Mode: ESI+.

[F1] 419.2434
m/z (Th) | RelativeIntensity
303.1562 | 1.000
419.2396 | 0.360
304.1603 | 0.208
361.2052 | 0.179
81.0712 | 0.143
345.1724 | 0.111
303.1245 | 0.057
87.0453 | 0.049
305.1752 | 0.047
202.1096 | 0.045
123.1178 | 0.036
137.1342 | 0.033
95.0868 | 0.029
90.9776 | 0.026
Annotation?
No annotation. tR 266 s.

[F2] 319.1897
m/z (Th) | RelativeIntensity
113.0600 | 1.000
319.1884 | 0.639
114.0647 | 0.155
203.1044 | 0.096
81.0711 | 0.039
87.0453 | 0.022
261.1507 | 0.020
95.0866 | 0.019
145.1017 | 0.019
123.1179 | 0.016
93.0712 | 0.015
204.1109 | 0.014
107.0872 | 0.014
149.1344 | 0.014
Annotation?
Unassigned. tR 274 s.

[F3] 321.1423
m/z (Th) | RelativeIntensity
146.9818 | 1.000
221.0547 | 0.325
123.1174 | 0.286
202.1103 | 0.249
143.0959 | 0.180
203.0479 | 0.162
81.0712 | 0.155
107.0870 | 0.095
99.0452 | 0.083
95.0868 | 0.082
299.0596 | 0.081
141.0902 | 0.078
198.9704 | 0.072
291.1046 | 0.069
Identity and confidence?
Not annotated. tR 198 s.

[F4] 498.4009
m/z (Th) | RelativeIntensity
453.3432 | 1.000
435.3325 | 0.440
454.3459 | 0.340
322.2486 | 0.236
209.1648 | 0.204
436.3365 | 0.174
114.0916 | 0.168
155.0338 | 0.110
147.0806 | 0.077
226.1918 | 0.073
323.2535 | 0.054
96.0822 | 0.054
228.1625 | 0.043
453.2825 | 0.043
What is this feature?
Unknown. tR 143 s.

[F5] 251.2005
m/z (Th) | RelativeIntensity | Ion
97.0653 | 1.000 | C6H9O+ (C10H18O lost)
95.0860 | 0.642 | C7H11+ (C9H16O2 lost)
113.0600 | 0.544 | C6H9O2+ (C10H18 lost)
81.0705 | 0.510 | C6H9+ (C10H18O2 lost)
125.0599 | 0.508 | C7H9O2+ (C9H18 lost)
251.2008 | 0.403 | C16H27O2+ (precursor)
109.1015 | 0.376 | C8H13+ (C8H14O2 lost)
83.0861 | 0.295 | C6H11+ (C10H16O2 lost)
121.1014 | 0.243 | C9H13+ (C7H14O2 lost)
97.1017 | 0.230 | C7H13+ (C9H14O2 lost)
217.1950 | 0.226 | 
123.1169 | 0.218 | C9H15+ (C7H12O2 lost)
135.1169 | 0.200 | C10H15+ (C6H12O2 lost)
93.0704 | 0.188 | C7H9+ (C9H18O2 lost)
Identity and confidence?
Ion formula C16H27O2+; adduct and structure open. Estimated probability 1.00. tR 322 s.

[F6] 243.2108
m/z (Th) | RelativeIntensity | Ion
243.2107 | 1.000 | C18H27+ (precursor)
161.1324 | 0.189 | C12H17+ (C6H10 lost)
173.1324 | 0.163 | C13H17+ (C5H10 lost)
147.1167 | 0.143 | C11H15+ (C7H12 lost)
133.1012 | 0.140 | C10H13+ (C8H14 lost)
81.0704 | 0.119 | C6H9+ (C12H18 lost)
145.1012 | 0.119 | C11H13+ (C7H14 lost)
135.1169 | 0.116 | C10H15+ (C8H12 lost)
187.1480 | 0.114 | C14H19+ (C4H8 lost)
109.1015 | 0.110 | C8H13+ (C10H14 lost)
121.1014 | 0.110 | C9H13+ (C9H14 lost)
83.0861 | 0.102 | C6H11+ (C12H16 lost)
131.0856 | 0.101 | C10H11+ (C8H16 lost)
159.1167 | 0.097 | C12H15+ (C6H12 lost)
Which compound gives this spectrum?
Ion formula C18H27+; adduct and structure open. Estimated probability 1.00. tR 306 s.

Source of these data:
Sample origin: Zea mays
Instrument: Q-Exactive
Study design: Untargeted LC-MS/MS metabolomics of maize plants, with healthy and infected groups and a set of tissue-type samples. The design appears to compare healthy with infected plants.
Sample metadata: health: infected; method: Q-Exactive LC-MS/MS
Title: 3D-Maize I
Keywords: Maize, Metabolomics, LC-MS/MS
